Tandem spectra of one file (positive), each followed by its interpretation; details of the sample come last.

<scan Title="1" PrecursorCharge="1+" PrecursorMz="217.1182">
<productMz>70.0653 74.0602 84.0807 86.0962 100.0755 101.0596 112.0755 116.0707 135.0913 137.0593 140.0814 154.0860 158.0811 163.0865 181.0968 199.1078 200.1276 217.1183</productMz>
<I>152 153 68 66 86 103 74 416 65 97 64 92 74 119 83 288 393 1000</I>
<ann>"C4H8N+" "C3H8NO+" "C5H10N+" "C5H12N+" "C5H10NO+" "C5H9O2+" "C6H10NO+" "C5H10NO2+" "C8H11N2+ (loss of CH6O4)" "C8H9O2+ (loss of CH8N2O2)" "" "C8H12NO2+ (loss of CH5NO2)" "C7H12NO3+ (loss of C2H5NO)" "C9H11N2O+ (loss of 3 H2O)" "C9H13N2O2+ (loss of 2 H2O)" "C9H15N2O3+ (loss of H2O)" "" "C9H17N2O4+ precursor"</ann>
</scan>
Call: C9H17N2O4+; most likely C9H16N2O4 as [M+H]+. No structure assigned. Likely class: Carboxylic acids and derivatives. Confidence 0.95. Eluted at 0.4 min.

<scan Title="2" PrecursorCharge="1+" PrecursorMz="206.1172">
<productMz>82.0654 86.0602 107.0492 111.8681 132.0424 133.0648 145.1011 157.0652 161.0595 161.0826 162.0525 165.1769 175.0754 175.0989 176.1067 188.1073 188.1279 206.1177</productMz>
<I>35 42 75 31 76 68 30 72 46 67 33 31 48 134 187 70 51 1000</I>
<ann>"C5H8N+" "C4H8NO+" "C7H7O+ (loss of C5H9NO)" "" "" "C9H9O+ (loss of C3H7NO)" "C11H13+ (loss of CH3NO2)" "C11H9O+ (loss of CH7NO)" "C10H9O2+ (loss of C2H7N)" "C10H11NO+•" "" "" "C11H11O2+ (loss of CH5N)" "C11H13NO+•" "C11H14NO+ (loss of CH2O)" "C12H14NO+ (loss of H2O)" "" "C12H16NO2+ precursor"</ann>
</scan>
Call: Ion formula C12H16NO2+; adduct and structure open. Confidence 0.92. Eluted at 0.4 min.

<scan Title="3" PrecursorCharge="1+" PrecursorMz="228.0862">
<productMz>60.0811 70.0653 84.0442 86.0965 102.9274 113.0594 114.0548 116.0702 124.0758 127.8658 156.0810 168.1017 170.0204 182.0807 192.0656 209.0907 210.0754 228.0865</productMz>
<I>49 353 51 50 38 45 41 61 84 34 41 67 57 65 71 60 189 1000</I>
<ann>"C3H10N+" "C4H8N+" "C4H6NO+" "" "" "C6H9O2+" "C5H8NO2+" "C5H10NO2+" "C7H10NO+" "" "" "" "C7H6O5+•" "C9H12NO3+ (loss of CH2O2)" "C10H10NO3+ (loss of 2 H2O)" "" "C10H12NO4+ (loss of H2O)" "C10H14NO5+ precursor"</ann>
</scan>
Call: C10H14NO5+; most likely C10H13NO5 as [M+H]+. No structure assigned. Likely class: Carboxylic acids and derivatives. Confidence 0.77. Eluted at 0.5 min.

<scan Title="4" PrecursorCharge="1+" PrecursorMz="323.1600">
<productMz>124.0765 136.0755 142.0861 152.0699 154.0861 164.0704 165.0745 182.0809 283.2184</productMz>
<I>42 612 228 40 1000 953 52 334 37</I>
<ann>"C7H10NO+" "C8H10NO+" "C7H12NO2+" "C8H10NO2+" "C8H12NO2+" "C9H10NO2+" "" "C9H12NO3+" ""</ann>
</scan>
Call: Ion formula C16H23N2O5+; adduct and structure open. Confidence 0.95. Eluted at 2.2 min.

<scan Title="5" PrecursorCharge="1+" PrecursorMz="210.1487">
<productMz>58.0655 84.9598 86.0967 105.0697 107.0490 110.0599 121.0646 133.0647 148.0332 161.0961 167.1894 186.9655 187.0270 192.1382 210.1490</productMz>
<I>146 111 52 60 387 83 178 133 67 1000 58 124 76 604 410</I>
<ann>"C3H8N+" "" "C5H12N+" "C8H9+" "C7H7O+" "C6H8NO+" "C8H9O+ (loss of C4H11NO)" "C9H9O+ (loss of C3H11NO)" "" "C11H13O+ (loss of CH7NO)" "" "" "" "C12H18NO+ (loss of H2O)" "C12H20NO2+ precursor"</ann>
</scan>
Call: C12H20NO2+; most likely C12H19NO2 as [M+H]+. No structure assigned. Confidence 0.95. Eluted at 0.6 min.

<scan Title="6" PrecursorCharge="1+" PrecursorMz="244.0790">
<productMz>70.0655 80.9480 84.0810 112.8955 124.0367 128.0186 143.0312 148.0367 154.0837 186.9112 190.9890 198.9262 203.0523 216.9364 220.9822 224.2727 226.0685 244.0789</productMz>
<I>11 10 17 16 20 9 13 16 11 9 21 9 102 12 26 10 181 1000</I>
<ann>"C4H8N+" "" "C5H10N+" "" "C4H7NNaO2+" "CH6NO6+" "C4H8NaO4+" "" "C6H13NNaO2+ (loss of C2H2O4)" "" "" "" "C6H12NaO6+ (loss of C2H3N)" "" "" "" "C8H13NNaO5+ (loss of H2O)" "C8H15NNaO6+ precursor"</ann>
</scan>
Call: C8H15NNaO6+; most likely C8H15NO6 as [M+Na]+. No structure assigned. Likely class: Organooxygen compounds. Confidence 0.94. Eluted at 0.3 min.
Chance of each structure for C8H15NO6 [M+Na]+: 0.20 N-Acetyl-D-Mannosamine, CC(=O)NC(C=O)C(O)C(O)C(O)CO | 0.09 N#CCC(O)C(O)C(O)C(O)C(O)CO (in silico) | 0.07 N-acetylglucosamine, CC(=O)NC1C(O)OC(CO)C(O)C1O | 0.64 something else

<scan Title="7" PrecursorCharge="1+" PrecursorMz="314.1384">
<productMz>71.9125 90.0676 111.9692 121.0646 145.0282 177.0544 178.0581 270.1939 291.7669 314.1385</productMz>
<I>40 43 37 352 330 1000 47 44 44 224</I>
<ann>"" "" "" "C8H9O+" "C9H5O2+" "C10H9O3+" "" "" "" "C18H20NO4+ precursor"</ann>
</scan>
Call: Ion formula C18H20NO4+; adduct and structure open. Likely class: Phenols. Confidence 1.00. Eluted at 3.7 min.

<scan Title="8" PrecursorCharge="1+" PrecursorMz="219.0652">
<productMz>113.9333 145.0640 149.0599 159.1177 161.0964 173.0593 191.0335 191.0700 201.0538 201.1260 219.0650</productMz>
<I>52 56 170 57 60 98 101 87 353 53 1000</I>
<ann>"" "C10H9O+ (loss of C2H2O3)" "C9H9O2+ (loss of C3H2O2)" "" "" "C11H9O2+ (loss of CH2O2)" "C10H7O4+ (loss of C2H4)" "C11H11O3+ (loss of CO)" "C12H9O3+ (loss of H2O)" "" "C12H11O4+ precursor"</ann>
</scan>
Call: C12H11O4+; most likely C12H10O4 as [M+H]+. No structure assigned. Confidence 0.71. Eluted at 2.7 min.

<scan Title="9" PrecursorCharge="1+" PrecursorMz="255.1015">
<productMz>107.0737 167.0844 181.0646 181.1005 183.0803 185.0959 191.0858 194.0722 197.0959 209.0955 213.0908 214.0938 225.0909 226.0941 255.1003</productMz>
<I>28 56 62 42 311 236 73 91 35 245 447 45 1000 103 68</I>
<ann>"" "C13H11+ (loss of C3H4O3)" "C13H9O+ (loss of C3H6O2)" "C14H13+ (loss of C2H2O3)" "C13H11O+ (loss of C3H4O2)" "C13H13O+ (loss of C3H2O2)" "C15H11+ (loss of CH2O2 + H2O)" "" "" "C15H13O+ (loss of CH2O2)" "C14H13O2+ (loss of C2H2O)" "" "C15H13O2+ (loss of CH2O)" "" "C16H15O3+ precursor"</ann>
</scan>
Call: C16H15O3+; most likely C16H14O3 as [M+H]+. No structure assigned. Confidence 0.93. Eluted at 3.3 min.

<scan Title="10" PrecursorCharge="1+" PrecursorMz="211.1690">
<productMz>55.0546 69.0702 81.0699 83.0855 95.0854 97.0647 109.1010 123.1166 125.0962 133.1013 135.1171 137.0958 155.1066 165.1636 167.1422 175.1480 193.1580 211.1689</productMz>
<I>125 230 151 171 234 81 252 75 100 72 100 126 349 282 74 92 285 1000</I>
<ann>"C4H7+" "C5H9+" "C6H9+" "C6H11+" "C7H11+" "C6H9O+" "C8H13+" "C9H15+ (loss of C4H8O2)" "C8H13O+ (loss of C5H10O)" "C10H13+ (loss of C3H10O2)" "C10H15+ (loss of C3H8O2)" "C9H13O+ (loss of C4H10O)" "C9H15O2+ (loss of C4H8)" "C12H21+ (loss of CH2O2)" "C11H19O+ (loss of C2H4O)" "C13H19+ (loss of 2 H2O)" "C13H21O+ (loss of H2O)" "C13H23O2+ precursor"</ann>
</scan>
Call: C13H23O2+; most likely C13H22O2 as [M+H]+. No structure assigned. Confidence 0.71. Eluted at 2.5 min.

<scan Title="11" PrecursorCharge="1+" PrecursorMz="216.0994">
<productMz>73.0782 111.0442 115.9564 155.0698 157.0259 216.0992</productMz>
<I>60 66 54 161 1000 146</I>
<ann>"" "C6H7O2+" "" "C9H10NNa+•" "C8H6NaO2+ (loss of C3H9N)" "C11H15NNaO2+ precursor"</ann>
</scan>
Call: Ion formula C11H15NNaO2+; adduct and structure open. Another ion of the same compound would help confirm this. Confidence 0.97. Eluted at 2.7 min.

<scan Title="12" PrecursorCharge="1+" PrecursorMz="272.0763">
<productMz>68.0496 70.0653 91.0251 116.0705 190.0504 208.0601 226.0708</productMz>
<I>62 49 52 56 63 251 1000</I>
<ann>"C4H6N+" "C4H8N+" "" "C5H10NO2+" "C10H8NO3+ (loss of CH6O4)" "C10H10NO4+ (loss of CH2O2 + H2O)" "C10H12NO5+ (loss of CH2O2)"</ann>
</scan>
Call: C11H14NO7+; most likely C11H13NO7 as [M+H]+. No structure assigned. Confidence 0.86. Eluted at 0.4 min.
Chance of each structure for C11H13NO7 [M+H]+: 0.04 O=C(O)C1CCCN1c1c(O)c(O)c(O)c(O)c1O | 0.03 O=C(O)C=C(CC(=O)N1CCCC1C(=O)O)C(=O)O (in silico) | 0.03 O=C(O)CCC(Nc1cc(O)c(O)c(O)c1)C(=O)O (in silico) | 0.90 something else

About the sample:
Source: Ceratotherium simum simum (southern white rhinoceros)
Instrument: Q Exactive
Sample: sex: male; material: feces; method: C18 reverse phase, positive ESI, Q Exactive; extract: methanol-water (1:1); health: healthy
Project: SD Zoo - Rhino fecal samples 2019
Repository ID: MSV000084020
